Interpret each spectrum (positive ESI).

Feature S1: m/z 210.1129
55.055	6	C4H7+
70.065	24	C4H8N+
73.065	6	C4H9O+
79.049	5
84.960	5
86.096	23	C5H12N+
87.044	8	C4H7O2+
89.060	8
96.044	37	C5H6NO+
98.060	9	C5H8NO+
98.096	6	C6H12N+
105.034	8	C7H5O+
107.085	5	C8H11+
110.060	11	C6H8NO+
144.871	5
147.116	5
149.060	13	C9H9O2+
151.039	9	C8H7O3+
175.049	5
182.082	12	C9H12NO3+
183.150	6
192.066	6
192.103	7	C11H14NO2+
195.124	7
210.113	100	C11H16NO3+ precursor
Composition C11H16NO3+; not identified further. Elutes at 1.6 min.
Possible structures for C11H15NO3 [M+H]+ (probability): N,N-bis(2-hydroxyethyl)benzamide, O=C(c1ccccc1)N(CCO)CCO, p=0.26; not listed, p=0.74

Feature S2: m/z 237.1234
55.935	8
64.081	3
70.066	3
84.081	3
85.029	5	C4H5O2+
86.097	10	C5H12N+
87.044	3
89.060	9
89.902	3
90.977	29
120.081	100	C8H10N+
121.084	9
126.128	10
136.076	5	C8H10NO+
166.086	93	C9H12NO2+
167.090	9
169.933	3
183.913	6
191.118	5	C11H15N2O+
195.076	6	C9H11N2O3+
201.923	4
213.923	15
215.234	3
221.102	3
237.123	6	C12H17N2O3+ precursor
Composition C12H17N2O3+; not identified further. Class: Carboxylic acids and derivatives. Elutes at 1.7 min.
Possible structures for C12H16N2O3 [M+H]+ (probability): Ala-phe, CC(N)C(=O)NC(Cc1ccccc1)C(=O)O, p=0.29; 2-(ethylcarbamoylamino)-3-phenylpropanoic acid, CCNC(=O)NC(Cc1ccccc1)C(=O)O, p=0.08; beta-Ala-Phe, NCCC(=O)NC(Cc1ccccc1)C(=O)O, p=0.03; not listed, p=0.60

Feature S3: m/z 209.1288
57.901	4
59.050	5	C3H7O+
70.066	20	C4H8N+
71.050	4	C4H7O+
76.926	4
83.049	4	C5H7O+
86.097	10	C5H12N+
87.044	6	C4H7O2+
93.070	6	C7H9+
96.045	9	C5H6NO+
105.034	6	C7H5O+
109.076	6	C6H9N2+
127.914	5
149.060	7	C9H9O2+
151.040	9
162.836	5
163.123	12	C10H15N2+
179.173	4
180.851	4
181.098	13	C9H13N2O2+
209.129	100	C11H17N2O2+ precursor
Composition C11H17N2O2+; not identified further. Class: Carboxylic acids and derivatives. Elutes at 1.8 min.

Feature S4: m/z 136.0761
53.981	3
55.018	6	C3H3O+
55.935	10
59.050	3
67.055	5	C5H7+
73.939	3
81.070	6	C6H9+
91.054	100	C7H7+
92.058	6
94.065	7	C6H8N+
109.065	4	C7H9O+
109.076	4
110.060	8	C6H8NO+
114.971	3
118.066	9	C8H8N+
119.050	5	C8H7O+
120.045	4
126.014	3
128.951	12
136.076	38	C8H10NO+ precursor
Composition C8H10NO+; not identified further. Elutes at 1.8 min.

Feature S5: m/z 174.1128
69.070	5	C5H9+
70.065	2
72.081	6	C4H10N+
84.045	2
86.097	11	C5H12N+
87.044	3
95.086	6	C7H11+
97.008	2
97.065	10	C6H9O+
100.112	6	C6H14N+
106.992	13
110.060	2
111.081	5	C7H11O+
125.003	21
126.092	3
126.956	3
128.107	3
128.144	3
129.102	5
130.066	3
138.092	7	C8H12NO+
139.076	6	C8H11O2+
146.060	3
151.938	3
156.102	100	C8H14NO2+
157.105	8
158.003	8
174.113	10	C8H16NO3+ precursor
Ion C8H16NO3+, likely [M+H]+ of C8H15NO3; structure open. Elutes at 1.8 min.
Possible structures for C8H15NO3 [M+H]+ (probability): 8-amino-3-oxooctanoic acid, NCCCCCC(=O)CC(=O)O, p=0.10; not listed, p=0.90

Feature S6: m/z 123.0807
56.965	6
67.055	4	C5H7+
68.050	1
70.013	3
72.065	1
78.997	1
79.018	20	C5H3O+
79.054	6	C6H7+
80.050	5
81.014	2
81.070	2	C6H9+
82.014	2
82.036	1
82.065	1
83.061	1
86.903	1
88.023	10
93.070	2	C7H9+
95.049	23	C6H7O+
95.085	5	C7H11+
96.044	6
96.081	1
100.024	11
105.033	2
105.070	4	C8H9+
107.060	2
123.081	100	C8H11O+ precursor
Ion C8H11O+, likely [M+H]+ of C8H10O; structure open. Elutes at 2.1 min.

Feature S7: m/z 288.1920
62.982	3
69.070	2
70.065	9	C4H8N+
72.081	19	C4H10N+
75.055	4	C2H7N2O+
84.044	3
84.081	6	C5H10N+
86.097	100	C5H12N+
87.100	8
90.977	10
91.888	3
91.890	3
105.957	2
106.092	2
106.114	2
106.957	2
118.086	10	C5H12NO2+
120.081	3
128.071	3
129.102	19	C6H13N2O+
132.102	3
143.118	76	C7H15N2O+
144.122	9
146.118	2
152.886	2
157.097	5	C7H13N2O2+
162.155	2
165.091	3
171.113	21	C8H15N2O2+
175.108	8	C7H15N2O3+
208.883	4
216.014	3
256.012	3
Ion C13H26N3O4+, likely [M+H]+ of C13H25N3O4; structure open. Elutes at 2.1 min.
Possible structures for C13H25N3O4 [M+H]+ (probability): Gly-Ile-Val, CCC(C)C(NC(=O)CN)C(=O)NC(C(=O)O)C(C)C, p=0.23; Gly-Leu-Val, CC(C)CC(NC(=O)CN)C(=O)NC(C(=O)O)C(C)C, p=0.07; not listed, p=0.70

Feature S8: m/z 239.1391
84.044	2
89.060	11
107.061	5	C6H7N2+
133.086	4
175.123	24	C11H15N2+
195.113	2
195.122	3
195.150	3
204.012	2
221.128	100	C12H17N2O2+
222.113	2
222.132	13
239.139	35	C12H19N2O3+ precursor
Ion C12H19N2O3+, likely [M+H]+ of C12H18N2O3; structure open. Class: Carboxylic acids and derivatives. Elutes at 2.2 min.

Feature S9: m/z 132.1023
69.070	4	C5H9+
72.081	5	C4H10N+
72.937	18
79.018	2
86.097	100	C5H12N+
87.100	6
88.004	3
88.023	4
90.948	8
97.007	2
97.029	3
98.007	3
99.003	4
106.992	3
113.964	18
114.091	2
115.964	3
122.019	9
125.003	3
132.102	4	C6H14NO2+ precursor
Ion C6H14NO2+, likely [M+H]+ of C6H13NO2; structure open. Class: Carboxylic acids and derivatives. Elutes at 2.2 min.
Possible structures for C6H13NO2 [M+H]+ (probability): Leucine, CC(C)CC(N)C(=O)O, p=0.29; Isoleucine, CCC(C)C(N)C(=O)O, p=0.12; Norleucine, CCCCC(N)C(=O)O, p=0.05; not listed, p=0.54

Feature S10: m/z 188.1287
55.055	4
67.055	2
69.070	8	C5H9+
71.049	4	C4H7O+
72.081	7	C4H10N+
81.070	3
82.065	5	C5H8N+
83.086	6	C6H11+
86.097	8	C5H12N+
93.070	4
95.086	9	C7H11+
96.044	5	C5H6NO+
96.081	4	C6H10N+
97.065	4
100.076	4
107.086	2
109.065	2
110.060	10	C6H8NO+
110.097	40	C7H12N+
111.081	8	C7H11O+
111.100	3
118.086	2
125.096	6	C8H13O+
126.091	2
132.102	3
138.092	100	C8H12NO+
139.095	7
140.107	12	C8H14NO+
143.118	5
153.091	5	C9H13O2+
156.102	41	C8H14NO2+
157.106	4
162.055	3
170.118	54	C9H16NO2+
171.102	2
171.121	7
Ion C9H18NO3+, likely [M+H]+ of C9H17NO3; structure open. Elutes at 2.2 min.

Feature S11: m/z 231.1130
56.050	3	C3H6N+
72.081	11
74.024	5	C2H4NO2+
74.060	3
86.097	12
102.055	3	C4H8NO2+
130.065	16	C9H8N+ indolylmethyl (quinolinium)
144.081	7	C10H10N+
146.060	12	C9H8NO+
154.065	6	C11H8N+
157.089	3
158.096	100	C11H12N+
159.100	13
168.081	16	C12H10N+
170.097	2	C12H12N+
170.118	3
188.071	28	C11H10NO2+
189.074	4
196.076	2	C13H10NO+
208.955	2
214.087	30	C13H12NO2+
215.090	5
231.113	19	C13H15N2O2+ precursor
Tetrahydroharman-3-carboxylic acid, C13H14N2O2, [M+H]+, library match (level 2). SMILES CC1NC(C(=O)O)Cc2c1[nH]c1ccccc21. Belongs to Harmala alkaloids. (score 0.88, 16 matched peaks). Elutes at 2.3 min.

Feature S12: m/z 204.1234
55.055	20	C4H7+
60.045	8	C2H6NO+
72.081	10	C4H10N+
79.055	7	C6H7+
81.070	10	C6H9+
83.086	23	C6H11+
86.097	46	C5H12N+
87.100	10
90.977	7
97.029	8	C5H5O2+
97.065	8	C6H9O+
98.097	13	C6H12N+
107.085	6	C8H11+
109.065	100	C7H9O+
111.044	9	C6H7O2+
116.053	7
123.081	27	C8H11O+
126.055	9	C6H8NO2+
126.092	88	C7H12NO+
127.095	7
128.951	10
132.102	21	C6H14NO2+
138.055	7	C7H8NO2+
139.983	6
141.092	18	C8H13O2+
151.075	7	C9H11O2+
154.086	67	C8H12NO2+
157.133	8
169.086	76	C9H13O3+
170.090	7
172.097	13	C8H14NO3+
181.951	7
186.113	15	C9H16NO3+
187.097	11	C9H15O4+
188.071	12
204.124	8	C9H18NO4+ precursor
Composition C9H18NO4+; not identified further. Elutes at 2.3 min.

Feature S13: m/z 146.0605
84.081	1
91.054	1	C7H7+
100.076	1
100.112	4
118.065	3	C8H8N+
122.019	1
123.965	1
128.050	11	C9H6N+
129.053	1
146.060	100	C9H8NO+ precursor
Composition C9H8NO+; not identified further. Elutes at 2.4 min.

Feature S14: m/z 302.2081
70.065	15	C4H8N+
72.081	8	C4H10N+
75.056	17	C2H7N2O+
82.065	2
84.081	6	C5H10N+
86.097	58	C5H12N+
87.100	3
100.076	15	C5H10NO+
101.060	2
111.117	3
113.024	4	C5H5O3+
114.055	4
116.071	6	C5H10NO2+
132.081	7	C9H10N+
132.102	15	C6H14NO2+
138.092	2
143.118	100	C7H15N2O+
144.081	4	C10H10N+
144.122	7
159.092	26	C10H11N2+
166.086	23	C9H12NO2+
170.060	6
171.113	17	C8H15N2O2+
180.102	2
188.070	5
194.082	17
205.098	3
210.112	2
212.092	9
222.112	25
229.133	4
236.030	11
240.123	14
257.128	15
258.134	12
285.124	10
Ion C14H28N3O4+, likely [M+H]+ of C14H27N3O4; structure open. Elutes at 2.5 min.
Possible structures for C14H27N3O4 [M+H]+ (probability): Gly-Ile-Ile, CCC(C)C(NC(=O)C(NC(=O)CN)C(C)CC)C(=O)O, p=0.14; not listed, p=0.86

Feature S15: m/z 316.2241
70.065	4
86.097	100	C5H12N+
87.100	6
132.102	4	C6H14NO2+
157.134	100	C8H17N2O+
158.137	9
185.129	24	C9H17N2O2+
186.132	2
Ion C15H30N3O4+, likely [M+H]+ of C15H29N3O4; structure open. Elutes at 2.5 min.
Possible structures for C15H29N3O4 [M+H]+ (probability): Ala-Ile-Ile, CCC(C)C(NC(=O)C(NC(=O)C(C)N)C(C)CC)C(=O)O, p=0.08; Ala-Ile-Leu, CCC(C)C(NC(=O)C(C)N)C(=O)NC(CC(C)C)C(=O)O, p=0.06; Ala-Leu-Ile, CCC(C)C(NC(=O)C(CC(C)C)NC(=O)C(C)N)C(=O)O, p=0.05; Ala-Leu-Leu, CC(C)CC(NC(=O)C(CC(C)C)NC(=O)C(C)N)C(=O)O, p=0.03; not listed, p=0.78

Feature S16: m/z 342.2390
70.065	59	C4H8N+
71.069	3
72.081	3	C4H10N+
84.081	4	C5H10N+
85.029	2
86.097	100	C5H12N+
110.072	3
112.112	3
116.071	20	C5H10NO2+
155.118	2
156.077	2
183.149	7	C10H19N2O+
199.145	12
199.181	38
211.144	7	C11H19N2O2+
227.175	10
229.155	63	C11H21N2O3+
230.158	9
231.171	3
342.239	6	C17H32N3O4+ precursor
C17H31N3O4, [M+H]+: diprotin A or an isomer (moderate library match). CCC(C)C(N)C(=O)N1CCCC1C(=O)NC(C(=O)O)C(C)CC. Compound class: Organic acids and derivatives > Carboxylic acids and derivatives. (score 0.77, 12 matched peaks). Elutes at 2.5 min.

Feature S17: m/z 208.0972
55.055	40	C4H7+
59.050	8	C3H7O+
70.065	12	C4H8N+
80.050	18	C5H6N+
83.049	14	C5H7O+
84.960	48
93.070	5	C7H9+
94.065	6	C6H8N+
101.060	59	C5H9O2+
102.970	7
106.065	11	C7H8N+
107.086	5	C8H11+
108.045	100	C6H6NO+
109.048	5
120.081	43	C8H10N+
121.084	6
122.060	27	C7H8NO+
123.081	7	C8H11O+
124.076	15	C7H10NO+
125.987	7
134.097	9	C9H12N+
143.997	15
148.076	34	C9H10NO+
149.096	11	C10H13O+
150.092	21	C9H12NO+
162.055	20	C9H8NO2+
162.091	18	C10H12NO+
164.107	7	C10H14NO+
167.107	5
180.102	50	C10H14NO2+
181.098	7
181.106	8
184.970	10
190.087	7	C11H12NO2+
192.102	7
208.097	21	C11H14NO3+ precursor
Composition C11H14NO3+; not identified further. Elutes at 2.5 min.

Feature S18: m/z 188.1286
55.055	4	C4H7+
69.070	5	C5H9+
71.049	4
72.081	3
82.065	5	C5H8N+
83.086	11	C6H11+
85.065	2
86.097	2
93.070	6	C7H9+
95.086	7	C7H11+
96.045	5	C5H6NO+
96.081	4	C6H10N+
97.065	3
107.086	3
109.101	2
110.060	8	C6H8NO+
110.097	42	C7H12N+
111.081	16	C7H11O+
111.100	4
120.081	2
125.096	13	C8H13O+
126.092	8	C7H12NO+
127.095	21
138.092	100	C8H12NO+
139.095	9
140.107	12	C8H14NO+
142.123	2
153.091	10	C9H13O2+
156.102	34	C8H14NO2+
157.105	3
170.118	58	C9H16NO2+
171.102	4
171.121	6
Ion C9H18NO3+, likely [M+H]+ of C9H17NO3; structure open. Elutes at 2.6 min.
